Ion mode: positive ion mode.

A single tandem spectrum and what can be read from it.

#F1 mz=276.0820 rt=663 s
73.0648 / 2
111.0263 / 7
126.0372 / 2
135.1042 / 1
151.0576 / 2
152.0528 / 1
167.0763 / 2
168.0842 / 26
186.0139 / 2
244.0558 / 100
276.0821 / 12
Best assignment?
C12H18ClNO2S, seen as [M+H]+. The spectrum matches Dimethenamid, COCC(C)N(C(=O)CCl)c1c(C)csc1C (MSI level 2). A positional isomer or stereoisomer could give the same spectrum.
Fragment ions: 73.0648 = C4H9O+ | 111.0263 = C6H7S+ (loss of C6H12ClNO2) | 126.0372 = C6H8NS+ (loss of C6H11ClO2) | 151.0576 = C9H11S+ (loss of C3H8ClNO2) | 152.0528 = C8H10NS+ (loss of C4H9ClO2) | 168.0842 = C9H14NS+ (loss of C3H5ClO2) | 186.0139 = C8H9ClNS+ (loss of C4H10O2) | 244.0558 = C11H15ClNOS+ (loss of CH4O) | 276.0821 = precursor
